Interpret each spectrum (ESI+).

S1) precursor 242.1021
High, over 30%: 101.0597 [C5H9O2+] 124.0394 [C6H6NO2+] 142.0499 [C6H8NO3+] 224.0916 [C11H14NO4+ (H2O lost)] 242.1017 [precursor]
Mid, 5 to 30%: 55.0547 [C4H7+] 70.0654 [C4H8N+] 72.0810 [C4H10N+] 81.0335 [C5H5O+] 83.0491 [C5H7O+] 84.0446 [C4H6NO+] 84.0809 [C5H10N+] 86.0966 [C5H12N+] 100.0757 [C5H10NO+] 123.0549 125.0230 [C6H5O3+] 181.0967 206.0811 [C11H12NO3+ (2 H2O lost)] 223.1073
Low, up to 5%: 82.0653 [C5H8N+] 164.0703 [C9H10NO2+ (C2H6O3 lost)] 225.0728
Interpretation: Likely formula C11H15NO5 ([M+H]+, ion C11H16NO5+). Estimated probability 0.91. tR 0.4 min.

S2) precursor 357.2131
High, over 30%: 84.0809 [C5H10N+] 129.1021 [C6H13N2O+] 130.0863 [C6H12NO2+] 147.1126 [C6H15N2O2+] 183.1129 [C9H15N2O2+] 357.2127 [precursor]
Mid, 5 to 30%: 70.0654 [C4H8N+] 72.0811 [C4H10N+] 84.0445 [C4H6NO+] 86.0963 [C5H12N+] 133.0611 [C4H9N2O3+] 138.0915 [C8H12NO+] 151.0388 [C8H7O3+] 157.0976 [C7H13N2O2+] 179.0338 [C9H7O4+] 212.0913 [C10H14NO4+] 264.1748
Low, up to 5%: 178.0503 [C9H8NO3+] 196.0606 [C9H10NO4+] 197.1289 [C10H17N2O2+] 211.1084 [C10H15N2O3+] 238.0705
Interpretation: Likely formula C16H28N4O5 ([M+H]+, ion C16H29N4O5+). Likely class: Polypeptides. Estimated probability 0.79. tR 0.4 min.
Chance of each structure for C16H28N4O5 [M+H]+: PyroGlu-Val-Lys, CC(C)C(NC(=O)C1CCC(=O)N1)C(=O)NC(CCCCN)C(=O)O (0.47); something else (0.53)

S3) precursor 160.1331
High, over 30%: 101.0597 [C5H9O2+ (C3H9N lost)] 160.1332 [precursor]
Mid, 5 to 30%: 55.0547 [C4H7+] 60.0812 [C3H10N+] 83.0492 [C5H7O+ (C3H11NO lost)] 86.0965 [C5H12N+ (C3H6O2 lost)] 100.0755 [C5H10NO+ (C3H8O lost)] 101.0168 116.0470
Low, up to 5%: 56.9652 59.0496 [C3H7O+] 69.0339 [C4H5O+ (C4H13NO lost)] 70.0654 [C4H8N+ (C4H10O2 lost)] 85.0284 [C4H5O2+ (C4H13N lost)] 86.0601 [C4H8NO+ (C4H10O lost)] 87.0440 [C4H7O2+ (C4H11N lost)] 105.0698 114.0549 114.0914 [C6H12NO+ (C2H6O lost)] 115.0321 142.0862 142.1226 [C8H16NO+ (H2O lost)]
Interpretation: Composition C8H18NO2+; not identified further. Likely class: Carboxylic acids and derivatives. Estimated probability 1.00. tR 0.3 min.

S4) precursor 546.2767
High, over 30%: 86.0965 [C5H12N+] 187.0713 [C7H11N2O4+]
Mid, 5 to 30%: 72.0811 [C4H10N+] 148.0606 [C5H10NO4+] 159.0763 [C6H11N2O3+] 185.1653 [C10H21N2O+] 247.1282 [C10H19N2O5+] 300.1554 [C13H22N3O5+]
Low, up to 5%: 213.1598 [C11H21N2O2+] 459.2639 465.9969 474.2717 508.8620
Interpretation: Likely formula C23H39N5O10 ([M+H]+, ion C23H40N5O10+). Likely class: Carboxylic acids and derivatives. Estimated probability 0.95. tR 1.9 min.
Chance of each structure for C23H39N5O10 [M+H]+: CCC(C)C(NC(=O)C(CCC(=O)O)NC(=O)CN)C(=O)NC(C(=O)NC(CCC(=O)O)C(=O)O)C(C)C (in silico) (0.13); something else (0.87)

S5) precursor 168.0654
High, over 30%: 168.0655 [precursor]
Mid, 5 to 30%: 73.0286 [C3H5O2+ (C5H5NO lost)] 96.0443 [C5H6NO+ (C3H4O2 lost)] 126.0773
Low, up to 5%: 72.0447 [C3H6NO+ (C5H4O2 lost)] 72.0559 72.0809 97.0512 106.0650 [C7H8N+ (CH2O3 lost)] 109.0762 110.0597 121.0759 122.0599 [C7H8NO+ (CH2O2 lost)] 124.0394 [C6H6NO2+ (C2H4O lost)] 132.0443 [C8H6NO+ (2 H2O lost)] 139.0725 140.0564 149.0706 150.0550 [C8H8NO2+ (H2O lost)] 150.0913 151.0865
Interpretation: Composition C8H10NO3+; not identified further. Estimated probability 0.97. tR 0.3 min.
Chance of each structure for C8H10NO3 [M]+: 3-(3-hydroxypyridin-1-ium-1-yl)propanoate, O=C(O)CC[n+]1cccc(O)c1 (0.43); something else (0.57)

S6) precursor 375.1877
High, over 30%: 70.0653 [C4H8N+] 86.0965 [C5H12N+] 143.1180 [C7H15N2O+] 205.0819 [C7H13N2O5+] 213.1236 [C10H17N2O3+]
Mid, 5 to 30%: 69.9238 75.0555 [C2H7N2O+] 84.0446 [C4H6NO+] 84.0809 [C5H10N+] 110.0715 [C5H8N3+] 116.0709 [C5H10NO2+] 129.1020 [C6H13N2O+] 130.0504 [C5H8NO3+] 134.0449 [C4H8NO4+] 136.0757 [C8H10NO+] 171.1129 [C8H15N2O2+] 193.0132 [C9H5O5+] 200.1388 [C9H18N3O2+] 233.1296 240.1238 [C12H18NO4+] 261.1220 303.2318
Interpretation: Likely formula C15H26N4O7 ([M+H]+, ion C15H27N4O7+). Estimated probability 0.92. tR 0.5 min.
Chance of each structure for C15H26N4O7 [M+H]+: CCC(C)C(NC(=O)CN)C(=O)NC(C)C(=O)NC(CC(=O)O)C(=O)O (in silico) (0.10); something else (0.90)

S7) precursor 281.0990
High, over 30%: 136.0618 [C5H6N5+] 162.0413 [C6H4N5O+]
Mid, 5 to 30%: 70.0654 [C4H8N+] 84.0809 [C5H10N+] 120.0655 [C4H10NO3+] 257.9745 275.9844 281.1010 [precursor]
Low, up to 5%: 69.8928 85.9332 95.8847 99.9894 134.0491 162.9230
Interpretation: Likely formula C10H12N6O4 ([M+H]+, ion C10H13N6O4+). Estimated probability 0.97. tR 0.9 min.
Chance of each structure for C10H12N6O4 [M+H]+: 3-hydroxy-2-(7H-purin-6-ylcarbamoylamino)butanoic acid, CC(O)C(NC(=O)Nc1ncnc2nc[nH]c12)C(=O)O (0.54); something else (0.46)

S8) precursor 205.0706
High, over 30%: 75.0442 [C3H7O2+] 84.0446 85.0286 [C4H5O2+] 95.0128 [C5H3O2+] 99.0441 [C5H7O2+] 113.0237 [C5H5O3+ (C3H8O3 lost)] 126.0551 127.0391 [C6H7O3+ (C2H6O3 lost)] 138.0551 141.0186 [C6H5O4+ (C2H8O2 lost)] 205.0667
Mid, 5 to 30%: 69.0337 [C4H5O+] 96.0441 97.0284 [C5H5O2+] 103.0389 [C4H7O3+] 111.0438 [C6H7O2+ (C2H6O4 lost)] 113.0711 123.0078 124.0396 144.0658 155.0345 [C7H7O4+ (CH6O2 lost)] 158.1173
Interpretation: Composition C8H13O6+; not identified further. Estimated probability 1.00. tR 0.5 min.

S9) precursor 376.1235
High, over 30%: 70.0654 [C4H8N+] 136.0757 [C8H10NO+] 196.0601 [C9H10NO4+] 213.1233 233.1287
Mid, 5 to 30%: 60.0449 [C2H6NO+] 85.0285 [C4H5O2+] 98.0599 [C5H8NO+] 116.0705 [C5H10NO2+] 126.0548 [C6H8NO2+] 134.0602 [C8H8NO+] 150.0551 [C8H8NO2+] 151.0391 [C8H7O3+] 168.0660 [C8H10NO3+] 178.0494 [C9H8NO3+] 179.0338 [C9H7O4+] 182.0441 [C8H8NO4+] 238.0708 [C11H12NO5+] 256.0811 [C11H14NO6+] 261.1227 316.1020 [C13H18NO8+ (C2H4O2 lost)] 376.1276 [precursor]
Interpretation: Composition C15H22NO10+; not identified further. Estimated probability 1.00. tR 0.7 min.

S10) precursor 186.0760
High, over 30%: 138.0549 [C7H8NO2+ (CH4O2 lost)] 144.0655 [C6H10NO3+ (C2H2O lost)]
Mid, 5 to 30%: 96.0443 [C5H6NO+ (C3H6O3 lost)] 97.0284 [C5H5O2+ (C3H7NO2 lost)] 98.0600 [C5H8NO+ (C3H4O3 lost)] 109.0283 [C6H5O2+ (C2H7NO2 lost)] 126.0549 [C6H8NO2+ (C2H4O2 lost)] 168.0655 [C8H10NO3+ (H2O lost)] 186.0760 [precursor]
Low, up to 5%: 60.0448 69.0337 70.0653 71.0496 80.0498 81.0336 84.0444 [C4H6NO+] 86.0966 99.0440 114.0550 124.0393 127.0394 139.0587
Interpretation: Composition C8H12NO4+; not identified further. Likely class: Organooxygen compounds. Estimated probability 1.00. tR 0.5 min.
Chance of each structure: N-acetylglucosamine, CC(=O)NC1C(O)OC(CO)C(O)C1O as [M+H-2H2O]+ (0.30); N-Acetyl-D-Mannosamine, CC(=O)NC(C=O)C(O)C(O)C(O)CO as [M+H-2H2O]+ (0.13); CC(=O)NC1C2OCC(O2)C(O)C1O as [M+H-H2O]+ (0.09); 2-Acetamidoglucal, CC(=O)NC1=COC(CO)C(O)C1O as [M+H-H2O]+ (0.08); CC(=O)NC1=CC(O)C(CO)OC1O as [M+H-H2O]+ (0.06); something else (0.34)

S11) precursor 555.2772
High, over 30%: 70.0654 [C4H8N+] 212.1031 [C9H14N3O3+] 327.1660
Mid, 5 to 30%: 167.0812 [C8H11N2O2+] 184.1083 [C8H14N3O2+] 201.1233 [C9H17N2O3+] 265.0086 276.0351 [C9H10NO9+]
Low, up to 5%: 116.0703 [C5H10NO2+] 129.1018 [C6H13N2O+] 196.0605 [C9H10NO4+] 279.0971 [C13H15N2O5+]
Interpretation: Likely formula C24H38N6O9 ([M+H]+, ion C24H39N6O9+). Likely class: Polypeptides. Estimated probability 0.98. tR 2.3 min.
Chance of each structure for C24H38N6O9 [M+H]+: CCC(C)C(NC(=O)C(N)CC(=O)O)C(=O)N1CCCC1C(=O)NC(CC(N)=O)C(=O)N1CCCC1C(=O)O (in silico) (0.19); something else (0.81)

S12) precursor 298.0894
High, over 30%: 226.0686 [C8H13NNaO5+ (C3H4O2 lost)] 298.0892 [precursor]
Mid, 5 to 30%: 83.0104 [C2H4NaO2+] 113.0208 [C3H6NaO3+] 208.0580 [C8H11NNaO4+ (C3H6O3 lost)]
Low, up to 5%: 70.0654 [C4H8N+] 72.0809 81.0336 84.0442 [C4H6NO+] 84.0807 86.0968 101.0599 110.0713 124.0392 [C6H6NO2+] 129.1021 136.0759 138.0550 [C7H8NO2+] 148.0368 [C6H7NNaO2+] 152.0568 165.0544 227.0719
Interpretation: Level 3: related to the [M+Na]+ ion of N-Acetylmuramic Acid, CC(O)=NC1C(O)OC(CO)C(O)C1OC(C)C(=O)O, with -H2O (-18.0106 Da). That gives C11H17NNaO7+. The link is tentative. tR 0.5 min.

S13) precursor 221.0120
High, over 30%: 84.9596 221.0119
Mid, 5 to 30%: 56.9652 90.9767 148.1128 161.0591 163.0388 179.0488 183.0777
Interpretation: No confident match or formula. tR 1.6 min.

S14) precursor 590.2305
High, over 30%: 86.0965 [C5H12N+] 88.0394 [C3H6NO2+] 158.0448 [C6H8NO4+]
Mid, 5 to 30%: 130.0496 [C5H8NO3+] 185.0557 [C7H9N2O4+] 203.0661 [C7H11N2O5+] 231.0612 [C8H11N2O6+] 273.0712 [C10H13N2O7+] 388.1005 [C16H20O11+•]
Low, up to 5%: 58.9319 70.0656 74.9330 92.9849 179.0129 182.0172 203.1391 [C9H19N2O3+] 306.0740
Interpretation: Likely formula C23H35N5O13 ([M+H]+, ion C23H36N5O13+). Likely class: Carboxylic acids and derivatives. Estimated probability 0.99. tR 2.2 min.
Chance of each structure for C23H35N5O13 [M+H]+: CCC(C)C(NC(=O)C(CC(=O)O)NC(=O)C(CC(=O)O)NC(=O)C(CC(=O)O)NC(C)=O)C(=O)NC(C)C(=O)O (in silico) (0.19); something else (0.81)

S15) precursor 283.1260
High, over 30%: 170.0424 [C5H9NNaO4+] 283.1262 [precursor]
Mid, 5 to 30%: 89.0596 [C4H9O2+] 255.0173
Low, up to 5%: 56.9759 62.0115 70.0654 75.9775 86.0964 102.0917 168.9429 171.0445 197.0192 225.0124 273.0289
Interpretation: Likely formula C11H20N2O5 ([M+Na]+, ion C11H20N2NaO5+). Estimated probability 0.94. tR 2.1 min.
Chance of each structure for C11H20N2O5 [M+Na]+: Isoleucylglutamate, CCC(C)C(N)C(=O)NC(CCC(=O)O)C(=O)O (0.07); Leu-Glu, CC(C)CC(N)C(=O)NC(CCC(=O)O)C(=O)O (0.05); something else (0.88)

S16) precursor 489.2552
High, over 30%: 72.0810 [C4H10N+] 148.0604 [C5H10NO4+] 215.1394 [C10H19N2O3+] 247.1290 [C10H19N2O5+]
Mid, 5 to 30%: 84.0447 [C4H6NO+] 86.0966 [C5H12N+] 102.0547 [C4H8NO2+] 197.1279 [C10H17N2O2+] 243.1335 [C11H19N2O4+]
Low, up to 5%: 69.8988 129.0654 [C5H9N2O2+] 260.1766 [C15H22N3O+] 456.0594
Interpretation: Likely formula C21H36N4O9 ([M+H]+, ion C21H37N4O9+). Likely class: Polypeptides. Estimated probability 0.99. tR 1.3 min.
Chance of each structure for C21H36N4O9 [M+H]+: CC(C)CC(NC(=O)C(N)CCC(=O)O)C(=O)NC(C(=O)NC(CCC(=O)O)C(=O)O)C(C)C (in silico) (0.06); CCC(C)C(NC(=O)C(N)CCC(=O)O)C(=O)NC(C(=O)NC(CCC(=O)O)C(=O)O)C(C)C (in silico) (0.04); something else (0.90)

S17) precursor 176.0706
High, over 30%: 108.0444 [C6H6NO+ (C4H4O lost)] 176.0703 [precursor]
Mid, 5 to 30%: 125.0026 126.0547 [C6H8NO2+ (C4H2 lost)] 148.0761 [C9H10NO+ (CO lost)]
Low, up to 5%: 67.9054 105.0694 [C8H9+ (C2HNO2 lost)] 106.9694 121.1526
Interpretation: Composition C10H10NO2+; not identified further. Estimated probability 1.00. tR 1.1 min.

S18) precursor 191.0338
High, over 30%: 191.0338 [precursor]
Mid, 5 to 30%: 65.0389 79.0544 81.0335 89.0600 91.0543 [C7H7+ (C3O4 lost)] 130.0651 178.0264 [C9H6O4+•]
Low, up to 5%: 93.0332 [C6H5O+ (C4H2O3 lost)] 107.0496 [C7H7O+ (C3O3 lost)] 132.1203 145.1014 163.0387 [C9H7O3+ (CO lost)] 173.0595
Interpretation: Composition C10H7O4+; not identified further. Estimated probability 0.97. tR 1.1 min.

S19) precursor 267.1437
High, over 30%: 117.0545 [C5H9O3+]
Mid, 5 to 30%: 59.0495 [C3H7O+] 89.0598 [C4H9O2+] 133.0859 [C6H13O3+]
Low, up to 5%: 50.9919 154.9197 167.1622
Interpretation: Likely formula C11H22O7 ([M+H]+, ion C11H23O7+). Estimated probability 1.00. tR 2.2 min.
Chance of each structure for C11H22O7 [M+H]+: COC(=O)COCCOCCOCCOCCO (0.26); something else (0.74)

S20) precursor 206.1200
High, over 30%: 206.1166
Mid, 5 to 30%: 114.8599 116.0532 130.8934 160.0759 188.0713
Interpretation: Unassigned. tR 0.7 min.

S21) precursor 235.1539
High, over 30%: 89.0598 [C4H9O2+]
Mid, 5 to 30%: 85.0648 [C5H9O+] 87.0441 [C4H7O2+] 133.0860 [C6H13O3+] 138.0661 195.0875
Low, up to 5%: 129.0903
Interpretation: Likely formula C11H22O5 ([M+H]+, ion C11H23O5+). Likely class: Organooxygen compounds. Estimated probability 0.97. tR 1.9 min.
Chance of each structure for C11H22O5 [M+H]+: 2-[2-[2-(2-prop-2-enoxyethoxy)ethoxy]ethoxy]ethanol, C=CCOCCOCCOCCOCCO (0.38); 2-[2-[2-(2-prop-1-en-2-yloxyethoxy)ethoxy]ethoxy]ethanol, C=C(C)OCCOCCOCCOCCO (0.12); something else (0.50)

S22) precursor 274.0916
High, over 30%: 121.0284 [C7H5O2+] 167.0338 [C8H7O4+] 197.0443 [C9H9O5+ (C2H7NO2 lost)]
Mid, 5 to 30%: 60.0448 [C2H6NO+] 70.0654 85.0285 [C4H5O2+] 96.0444 [C5H6NO+] 103.0390 [C4H7O3+] 110.0603 [C6H8NO+] 122.0601 [C7H8NO+] 123.0436 [C7H7O2+] 138.0549 [C7H8NO2+] 150.0550 [C8H8NO2+] 151.0390 [C8H7O3+] 166.0499 [C8H8NO3+] 172.0599 [C7H10NO4+] 178.0498 [C9H8NO3+ (C2H8O4 lost)] 179.0340 [C9H7O4+ (C2H9NO3 lost)] 196.0604 [C9H10NO4+ (C2H6O3 lost)] 214.0723 232.0821 [C9H14NO6+ (C2H2O lost)] 274.0894 [precursor]
Interpretation: Putatively N-acetylneuraminate (C11H19NO9, [M+H-2H2O]+): CC(O)=NC1C(O)CC(O)(C(=O)O)OC1C(O)C(O)CO. Compound class: Organooxygen compounds. tR 0.3 min.

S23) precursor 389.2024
High, over 30%: 84.0445 [C4H6NO+] 86.0965 [C5H12N+] 102.0550 [C4H8NO2+] 129.0658 [C5H9N2O2+] 132.1018 [C6H14NO2+] 240.0971 [C10H14N3O4+]
Mid, 5 to 30%: 56.0859 147.0755 [C5H11N2O3+] 195.0769 [C9H11N2O3+] 197.1286 [C10H17N2O2+] 212.1026 [C9H14N3O3+] 243.1336 [C11H19N2O4+]
Low, up to 5%: 69.0083 [C2HN2O+]
Interpretation: Likely formula C16H28N4O7 ([M+H]+, ion C16H29N4O7+). Estimated probability 0.99. tR 0.9 min.

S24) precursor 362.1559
High, over 30%: 72.0811 [C4H10N+] 84.0444 [C4H6NO+] 86.0965 [C5H12N+] 102.0550 [C4H8NO2+] 118.0862 [C5H12NO2+] 120.0654 [C4H10NO3+] 181.0609 [C8H9N2O3+] 215.1393 [C10H19N2O3+]
Mid, 5 to 30%: 70.0654 [C4H8N+] 88.0392 [C3H6NO2+] 129.0658 [C5H9N2O2+] 129.1021 [C6H13N2O+] 164.1106 187.1074 [C8H15N2O3+] 187.1440 [C9H19N2O2+] 197.1281 [C10H17N2O2+] 199.0710 [C8H11N2O4+] 217.0820 [C8H13N2O5+] 227.0665 [C9H11N2O5+] 233.1124 [C9H17N2O5+]
Low, up to 5%: 226.1071 [C11H16NO4+] 245.0768 [C9H13N2O6+]
Interpretation: Likely formula C14H23N3O8 ([M+H]+, ion C14H24N3O8+). Estimated probability 0.93. tR 0.5 min.

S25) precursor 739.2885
High, over 30%: 84.0445 [C4H6NO+] 101.0709 [C4H9N2O+] 115.0503 [C4H7N2O2+] 120.0808 [C8H10N+] 166.0864 [C9H12NO2+] 217.0816 [C8H13N2O5+] 276.1342 [C14H18N3O3+] 277.1166 294.1447 [C14H20N3O4+]
Mid, 5 to 30%: 60.0447 [C2H6NO+] 87.0553 [C3H7N2O+] 88.0391 [C3H6NO2+] 102.0549 [C4H8NO2+] 129.0657 [C5H9N2O2+] 158.0923 [C6H12N3O2+] 185.0558 [C7H9N2O4+] 189.0867 [C7H13N2O4+] 199.0716 [C8H11N2O4+] 203.0665 [C7H11N2O5+] 230.0764 [C8H12N3O5+] 231.1129 [C13H15N2O2+] 240.0977 [C10H14N3O4+]
Interpretation: Likely formula C30H42N8O14 ([M+H]+, ion C30H43N8O14+). Estimated probability 0.97. tR 1.9 min.

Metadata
Species: Homo sapiens
Mass spectrometer: Q Exactive
Material: saliva
Extract: 80% methanol
Time: 10:00 h
Dataset: SEED - Saliva Dataset
